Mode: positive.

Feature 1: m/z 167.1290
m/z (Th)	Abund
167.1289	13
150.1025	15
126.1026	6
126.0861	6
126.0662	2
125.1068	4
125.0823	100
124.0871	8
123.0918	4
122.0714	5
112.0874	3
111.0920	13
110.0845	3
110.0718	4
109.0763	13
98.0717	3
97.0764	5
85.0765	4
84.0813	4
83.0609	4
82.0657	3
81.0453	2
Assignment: C8H15N4+; most likely C8H14N4 as [M+H]+. No structure assigned. (p = 0.89). tR 576 s.
Peak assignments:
84.0813 C5H10N+ (C3H5N3 lost)
97.0764 C5H9N2+ (C3H6N2 lost)
109.0763 C6H9N2+ (C2H6N2 lost)
110.0718 C5H8N3+ (C3H7N lost)
111.0920 C6H11N2+ (C2H4N2 lost)
122.0714 C6H8N3+ (C2H7N lost)
124.0871 C6H10N3+ (C2H5N lost)
125.0823 C5H9N4+ (C3H6 lost)
125.1068 C7H13N2+ (CH2N2 lost)
126.1026 C6H12N3+ (C2H3N lost)
150.1025 C8H12N3+ (NH3 lost)
167.1289 C8H15N4+ (precursor)

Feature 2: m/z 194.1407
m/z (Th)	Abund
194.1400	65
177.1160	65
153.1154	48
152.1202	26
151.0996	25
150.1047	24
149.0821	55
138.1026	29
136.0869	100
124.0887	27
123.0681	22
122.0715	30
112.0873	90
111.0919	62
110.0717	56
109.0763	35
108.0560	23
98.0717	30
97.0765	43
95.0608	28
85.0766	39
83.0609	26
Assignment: The ion is C9H16N5+. (p = 0.99). tR 634 s.
Peak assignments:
83.0609 C4H7N2+
85.0766 C4H9N2+
95.0608 C5H7N2+ (C4H9N3 lost)
97.0765 C5H9N2+ (C4H7N3 lost)
98.0717 C4H8N3+ (C5H8N2 lost)
108.0560 C5H6N3+ (C4H10N2 lost)
109.0763 C6H9N2+ (C3H7N3 lost)
110.0717 C5H8N3+ (C4H8N2 lost)
111.0919 C6H11N2+ (C3H5N3 lost)
112.0873 C5H10N3+ (C4H6N2 lost)
122.0715 C6H8N3+ (C3H8N2 lost)
123.0681 C5H7N4+ (C4H9N lost)
124.0887 C6H10N3+ (C3H6N2 lost)
136.0869 C7H10N3+ (C2H6N2 lost)
138.1026 C7H12N3+ (C2H4N2 lost)
149.0821 C7H9N4+ (C2H7N lost)
150.1047 C8H12N3+ (CH4N2 lost)
151.0996 C7H11N4+ (C2H5N lost)
152.1202 C8H14N3+ (CH2N2 lost)
153.1154 C7H13N4+ (C2H3N lost)
177.1160 C9H13N4+ (NH3 lost)
194.1400 C9H16N5+ (precursor)

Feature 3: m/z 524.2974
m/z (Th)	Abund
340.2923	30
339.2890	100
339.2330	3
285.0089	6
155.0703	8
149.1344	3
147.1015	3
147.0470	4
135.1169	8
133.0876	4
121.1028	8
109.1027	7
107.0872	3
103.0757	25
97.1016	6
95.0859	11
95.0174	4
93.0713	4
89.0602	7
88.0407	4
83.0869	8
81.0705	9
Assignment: The ion is C24H47NO9P+. (p = 1.00). tR 362 s.
Peak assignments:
81.0705 C6H9+
83.0869 C6H11+
89.0602 C4H9O2+
93.0713 C7H9+
95.0859 C7H11+
97.1016 C7H13+
103.0757 C5H11O2+
109.1027 C8H13+
121.1028 C9H13+
135.1169 C10H15+
339.2890 C21H39O3+

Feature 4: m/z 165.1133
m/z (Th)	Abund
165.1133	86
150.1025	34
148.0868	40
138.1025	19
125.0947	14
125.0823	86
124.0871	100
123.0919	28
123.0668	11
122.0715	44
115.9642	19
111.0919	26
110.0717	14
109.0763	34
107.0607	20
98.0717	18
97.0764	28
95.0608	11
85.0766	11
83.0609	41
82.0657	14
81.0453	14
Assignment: The ion is C8H13N4+. (p = 1.00). tR 552 s.
Peak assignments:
81.0453 C4H5N2+ (C4H8N2 lost)
82.0657 C5H8N+ (C3H5N3 lost)
83.0609 C4H7N2+ (C4H6N2 lost)
85.0766 C4H9N2+ (C4H4N2 lost)
95.0608 C5H7N2+ (C3H6N2 lost)
97.0764 C5H9N2+ (C3H4N2 lost)
98.0717 C4H8N3+ (C4H5N lost)
107.0607 C6H7N2+ (C2H6N2 lost)
109.0763 C6H9N2+ (C2H4N2 lost)
110.0717 C5H8N3+ (C3H5N lost)
111.0919 C6H11N2+ (C2H2N2 lost)
122.0715 C6H8N3+ (C2H5N lost)
123.0668 C5H7N4+ (C3H6 lost)
123.0919 C7H11N2+ (CH2N2 lost)
124.0871 C6H10N3+ (C2H3N lost)
125.0823 C5H9N4+ (C3H4 lost)
138.1025 C7H12N3+ (HCN lost)
148.0868 C8H10N3+ (NH3 lost)
165.1133 C8H13N4+ (precursor)

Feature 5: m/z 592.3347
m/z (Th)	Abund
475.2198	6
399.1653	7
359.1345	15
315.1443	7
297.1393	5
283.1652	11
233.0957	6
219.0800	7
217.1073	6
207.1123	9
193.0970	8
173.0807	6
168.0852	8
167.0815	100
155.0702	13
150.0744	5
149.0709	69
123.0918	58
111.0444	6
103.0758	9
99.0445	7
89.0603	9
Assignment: C29H46N5O8+; most likely C29H42N4O8 as [M+NH4]+. No structure assigned. Class: Benzene and substituted derivatives. (p = 0.90). tR 269 s.
Peak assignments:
99.0445 C5H7O2+
103.0758 C5H11O2+
111.0444 C6H7O2+
123.0918 C7H11N2+
149.0709 C8H9N2O+
167.0815 C8H11N2O2+
193.0970 C10H13N2O2+
207.1123 C11H15N2O2+
219.0800 C16H11O+
233.0957 C17H13O+
359.1345 C17H19N4O5+
475.2198 C23H31N4O7+

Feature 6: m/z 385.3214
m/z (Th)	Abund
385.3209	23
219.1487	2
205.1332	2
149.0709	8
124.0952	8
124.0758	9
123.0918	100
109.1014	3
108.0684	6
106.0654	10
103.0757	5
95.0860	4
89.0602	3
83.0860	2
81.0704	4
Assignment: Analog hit: FA 18:2 amide of phenethylamine | [M+H]+ | delta +0.9952 | +N -CH. (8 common, 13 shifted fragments) Ion C25H41N2O+, neutral C25H40N2O. The formula is firmer than the structure. tR 442 s.
Peak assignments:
81.0704 C6H9+
83.0860 C6H11+
95.0860 C7H11+
106.0654 C7H8N+
109.1014 C8H13+
123.0918 C7H11N2+
149.0709 C8H9N2O+
205.1332 C12H17N2O+
219.1487 C13H19N2O+
385.3209 C25H41N2O+ (precursor)

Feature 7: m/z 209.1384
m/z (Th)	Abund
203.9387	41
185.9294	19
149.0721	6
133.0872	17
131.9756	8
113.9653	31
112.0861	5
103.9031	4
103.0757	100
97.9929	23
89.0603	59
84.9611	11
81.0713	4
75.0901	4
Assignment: C9H21O5+; most likely C9H20O5 as [M+H]+. No structure assigned. Class: Organooxygen compounds. (p = 0.98). tR 682 s.
Peak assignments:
81.0713 C6H9+
89.0603 C4H9O2+
103.0757 C5H11O2+
133.0872 C6H13O3+ (C3H8O2 lost)
Structure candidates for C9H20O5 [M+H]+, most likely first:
COCCOCCOCCOCCO (0.50)
other (0.50)

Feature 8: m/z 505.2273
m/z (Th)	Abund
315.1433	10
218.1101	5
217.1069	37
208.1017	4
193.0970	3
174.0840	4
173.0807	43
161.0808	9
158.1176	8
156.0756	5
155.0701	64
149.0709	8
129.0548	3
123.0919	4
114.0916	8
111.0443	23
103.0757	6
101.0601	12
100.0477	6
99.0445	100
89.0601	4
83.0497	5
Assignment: The ion is C23H37O12+. (p = 0.96). tR 259 s.
Peak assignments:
83.0497 C5H7O+
99.0445 C5H7O2+
101.0601 C5H9O2+
103.0757 C5H11O2+
111.0443 C6H7O2+
161.0808 C7H13O4+
173.0807 C8H13O4+
217.1069 C10H17O5+
315.1433 C15H23O7+

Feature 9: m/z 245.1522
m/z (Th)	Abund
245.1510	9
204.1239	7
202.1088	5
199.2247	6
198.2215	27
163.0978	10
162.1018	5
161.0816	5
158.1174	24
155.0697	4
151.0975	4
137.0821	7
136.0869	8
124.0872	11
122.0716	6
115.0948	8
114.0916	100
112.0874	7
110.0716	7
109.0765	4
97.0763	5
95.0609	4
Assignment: The ion is C12H17N6+. Another ion of the same compound would help confirm this. (p = 0.91). tR 613 s.
Peak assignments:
95.0609 C5H7N2+
97.0763 C5H9N2+
109.0765 C6H9N2+
110.0716 C5H8N3+
112.0874 C5H10N3+
122.0716 C6H8N3+
124.0872 C6H10N3+
136.0869 C7H10N3+
137.0821 C6H9N4+
151.0975 C7H11N4+ (C5H6N2 lost)
161.0816 C8H9N4+ (C4H8N2 lost)
162.1018 C9H12N3+ (C3H5N3 lost)
163.0978 C8H11N4+ (C4H6N2 lost)
202.1088 C10H12N5+ (C2H5N lost)
204.1239 C10H14N5+ (C2H3N lost)
245.1510 C12H17N6+ (precursor)

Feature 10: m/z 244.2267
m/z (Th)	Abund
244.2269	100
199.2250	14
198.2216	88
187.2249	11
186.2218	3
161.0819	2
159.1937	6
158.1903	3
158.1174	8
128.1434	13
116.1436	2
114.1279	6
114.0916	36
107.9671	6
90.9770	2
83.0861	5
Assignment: C14H30NO2+; most likely C14H29NO2 as [M+H]+. No structure assigned. Class: Carboxylic acids and derivatives. (p = 0.96). tR 648 s.
Peak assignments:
83.0861 C6H11+
114.0916 C6H12NO+
114.1279 C7H16N+
128.1434 C8H18N+
158.1174 C8H16NO2+ (C6H14 lost)
198.2216 C13H28N+ (CH2O2 lost)
244.2269 C14H30NO2+ (precursor)
Structure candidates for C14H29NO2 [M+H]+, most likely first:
CCCCCCCCNC(C(=O)O)C(C)CC (0.09)
CCCCCCNC(CCCCCC)C(=O)O (in silico) (0.03)
other (0.88)

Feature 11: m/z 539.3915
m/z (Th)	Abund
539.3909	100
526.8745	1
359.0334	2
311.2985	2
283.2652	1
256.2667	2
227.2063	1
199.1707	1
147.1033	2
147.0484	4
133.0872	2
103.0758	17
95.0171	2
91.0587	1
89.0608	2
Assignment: C29H56NaO7+; most likely C29H56O7 as [M+Na]+. No structure assigned. Class: Fatty Acyls. Another ion of the same compound would help confirm this. (p = 0.92). tR 539 s.
Peak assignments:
103.0758 C5H11O2+
147.1033 C7H15O3+
199.1707 C12H23O2+
283.2652 C18H35O2+
311.2985 C20H39O2+
539.3909 C29H56NaO7+ (precursor)

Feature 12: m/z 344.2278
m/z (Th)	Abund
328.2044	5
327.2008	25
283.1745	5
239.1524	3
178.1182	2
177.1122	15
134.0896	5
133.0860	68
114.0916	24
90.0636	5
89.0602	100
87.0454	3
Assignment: The ion is C14H34NO8+. (p = 1.00). tR 107 s.
Peak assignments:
89.0602 C4H9O2+
133.0860 C6H13O3+
177.1122 C8H17O4+
283.1745 C12H27O7+ (C2H7NO lost)
327.2008 C14H31O8+ (NH3 lost)

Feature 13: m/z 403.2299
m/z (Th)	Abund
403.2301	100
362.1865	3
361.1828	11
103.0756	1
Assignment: C18H36NaO8+; most likely C18H36O8 as [M+Na]+. No structure assigned. Another ion of the same compound would help confirm this. (p = 0.90). tR 196 s.
Peak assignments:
103.0756 C5H11O2+
361.1828 C15H30NaO8+ (C3H6 lost)
403.2301 C18H36NaO8+ (precursor)

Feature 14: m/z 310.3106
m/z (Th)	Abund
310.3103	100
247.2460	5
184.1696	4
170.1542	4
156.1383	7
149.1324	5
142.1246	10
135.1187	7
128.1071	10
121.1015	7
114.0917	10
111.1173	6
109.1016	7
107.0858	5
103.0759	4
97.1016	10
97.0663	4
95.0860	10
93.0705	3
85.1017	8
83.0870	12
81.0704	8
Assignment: C20H40NO+; most likely C20H39NO as [M+H]+. No structure assigned. (p = 0.81). tR 497 s.
Peak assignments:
81.0704 C6H9+
83.0870 C6H11+
85.1017 C6H13+
93.0705 C7H9+
95.0860 C7H11+
97.0663 C6H9O+
97.1016 C7H13+
107.0858 C8H11+
109.1016 C8H13+
111.1173 C8H15+
114.0917 C6H12NO+
121.1015 C9H13+
128.1071 C7H14NO+
135.1187 C10H15+
142.1246 C8H16NO+
149.1324 C11H17+
156.1383 C9H18NO+
170.1542 C10H20NO+
184.1696 C11H22NO+
310.3103 C20H40NO+ (precursor)

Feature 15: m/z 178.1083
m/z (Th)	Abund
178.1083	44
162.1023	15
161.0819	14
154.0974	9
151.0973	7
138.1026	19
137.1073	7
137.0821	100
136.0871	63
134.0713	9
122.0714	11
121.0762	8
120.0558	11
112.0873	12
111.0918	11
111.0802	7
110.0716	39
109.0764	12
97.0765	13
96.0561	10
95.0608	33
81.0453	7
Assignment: The ion is C8H12N5+. (p = 1.00). tR 598 s.
Peak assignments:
81.0453 C4H5N2+ (C4H7N3 lost)
95.0608 C5H7N2+ (C3H5N3 lost)
96.0561 C4H6N3+ (C4H6N2 lost)
97.0765 C5H9N2+ (C3H3N3 lost)
109.0764 C6H9N2+ (C2H3N3 lost)
110.0716 C5H8N3+ (C3H4N2 lost)
111.0918 C6H11N2+ (C2HN3 lost)
112.0873 C5H10N3+ (C3H2N2 lost)
120.0558 C6H6N3+ (C2H6N2 lost)
121.0762 C7H9N2+ (CH3N3 lost)
122.0714 C6H8N3+ (C2H4N2 lost)
134.0713 C7H8N3+ (CH4N2 lost)
136.0871 C7H10N3+ (CH2N2 lost)
137.0821 C6H9N4+ (C2H3N lost)
138.1026 C7H12N3+ (CN2 lost)
151.0973 C7H11N4+ (HCN lost)
161.0819 C8H9N4+ (NH3 lost)
178.1083 C8H12N5+ (precursor)

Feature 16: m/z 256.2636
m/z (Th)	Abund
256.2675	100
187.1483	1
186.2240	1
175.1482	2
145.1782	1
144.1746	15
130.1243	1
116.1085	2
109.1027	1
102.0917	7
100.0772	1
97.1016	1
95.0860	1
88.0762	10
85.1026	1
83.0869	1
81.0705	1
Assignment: C16H34NO+; most likely C16H33NO as [M+H]+. No structure assigned. (p = 0.99). tR 455 s.
Peak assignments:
81.0705 C6H9+
83.0869 C6H11+
88.0762 C4H10NO+
95.0860 C7H11+
97.1016 C7H13+
100.0772 C5H10NO+
102.0917 C5H12NO+
109.1027 C8H13+
116.1085 C6H14NO+
130.1243 C7H16NO+
144.1746 C9H22N+
186.2240 C12H28N+ (C4H6O lost)
Structure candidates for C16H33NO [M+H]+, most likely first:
Palmitamide, CCCCCCCCCCCCCCCC(N)=O (0.29)
other (0.71)

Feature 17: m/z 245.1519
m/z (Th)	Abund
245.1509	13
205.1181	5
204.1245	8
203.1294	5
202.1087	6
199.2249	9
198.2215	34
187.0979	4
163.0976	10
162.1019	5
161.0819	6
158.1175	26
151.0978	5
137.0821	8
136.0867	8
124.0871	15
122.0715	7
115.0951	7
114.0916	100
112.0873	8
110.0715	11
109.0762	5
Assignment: The ion is C12H17N6+. Another ion of the same compound would help confirm this. (p = 0.91). tR 639 s.
Peak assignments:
109.0762 C6H9N2+
110.0715 C5H8N3+
112.0873 C5H10N3+
122.0715 C6H8N3+
124.0871 C6H10N3+
136.0867 C7H10N3+
137.0821 C6H9N4+
151.0978 C7H11N4+ (C5H6N2 lost)
161.0819 C8H9N4+ (C4H8N2 lost)
162.1019 C9H12N3+ (C3H5N3 lost)
163.0976 C8H11N4+ (C4H6N2 lost)
187.0979 C10H11N4+ (C2H6N2 lost)
202.1087 C10H12N5+ (C2H5N lost)
203.1294 C11H15N4+ (CH2N2 lost)
204.1245 C10H14N5+ (C2H3N lost)
205.1181 C9H13N6+ (C3H4 lost)
245.1509 C12H17N6+ (precursor)

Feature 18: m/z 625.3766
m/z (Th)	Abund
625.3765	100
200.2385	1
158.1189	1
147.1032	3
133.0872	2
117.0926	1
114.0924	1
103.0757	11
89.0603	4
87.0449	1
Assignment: C28H58NaO13+; most likely C28H58O13 as [M+Na]+. No structure assigned. Class: Organooxygen compounds. Another ion of the same compound would help confirm this. (p = 0.93). tR 227 s.
Peak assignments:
87.0449 C4H7O2+
89.0603 C4H9O2+
103.0757 C5H11O2+
117.0926 C6H13O2+
133.0872 C6H13O3+
147.1032 C7H15O3+
625.3765 C28H58NaO13+ (precursor)

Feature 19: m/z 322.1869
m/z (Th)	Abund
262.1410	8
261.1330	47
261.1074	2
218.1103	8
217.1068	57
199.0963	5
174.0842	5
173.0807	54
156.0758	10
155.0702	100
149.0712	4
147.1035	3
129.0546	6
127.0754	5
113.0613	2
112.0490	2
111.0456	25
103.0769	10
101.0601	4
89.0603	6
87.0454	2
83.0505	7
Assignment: C14H28NO7+; most likely C14H24O7 as [M+NH4]+. No structure assigned. (p = 0.94). tR 213 s.
Peak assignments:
83.0505 C5H7O+
89.0603 C4H9O2+
103.0769 C5H11O2+
111.0456 C6H7O2+
127.0754 C7H11O2+
129.0546 C6H9O3+
173.0807 C8H13O4+
217.1068 C10H17O5+
261.1330 C12H21O6+ (C2H7NO lost)
Structure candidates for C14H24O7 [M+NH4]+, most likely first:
1,4,7,10,13-pentaoxacyclononadecane-14,19-dione, O=C1CCCCC(=O)OCCOCCOCCOCCO1 (0.52)
other (0.48)

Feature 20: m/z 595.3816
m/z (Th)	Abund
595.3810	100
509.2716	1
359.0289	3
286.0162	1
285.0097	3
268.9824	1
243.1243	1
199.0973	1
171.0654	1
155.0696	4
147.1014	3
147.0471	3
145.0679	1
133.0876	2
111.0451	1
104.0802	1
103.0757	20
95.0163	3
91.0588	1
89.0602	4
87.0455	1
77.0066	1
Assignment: C31H56NaO9+; most likely C31H56O9 as [M+Na]+. No structure assigned. (p = 0.96). tR 402 s.
Peak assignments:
87.0455 C4H7O2+
103.0757 C5H11O2+
111.0451 C6H7O2+
147.1014 C7H15O3+
171.0654 C8H11O4+
199.0973 C10H15O4+
243.1243 C12H19O5+
509.2716 C25H42NaO9+ (C6H14 lost)
595.3810 C31H56NaO9+ (precursor)
Structure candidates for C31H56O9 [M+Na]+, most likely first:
CCCCCCC(C)(C)c1ccc(OCCOCCOCCOCCOCCOCCOCCOCCO)cc1 (0.08)
COCCOCCOCCOCCOCCOCCOCCOCCOc1ccc(C(C)(C)CC(C)(C)C)cc1 (in silico) (0.03)
other (0.89)

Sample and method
Source: Homo sapiens
Instrument: Q Exactive
Preparation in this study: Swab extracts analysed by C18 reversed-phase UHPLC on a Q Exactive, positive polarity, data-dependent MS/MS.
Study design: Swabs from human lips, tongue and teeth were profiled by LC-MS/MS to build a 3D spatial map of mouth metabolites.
Method: C18 RP-UHPLC, Q Exactive, positive mode
Material: mouth swab
Dataset: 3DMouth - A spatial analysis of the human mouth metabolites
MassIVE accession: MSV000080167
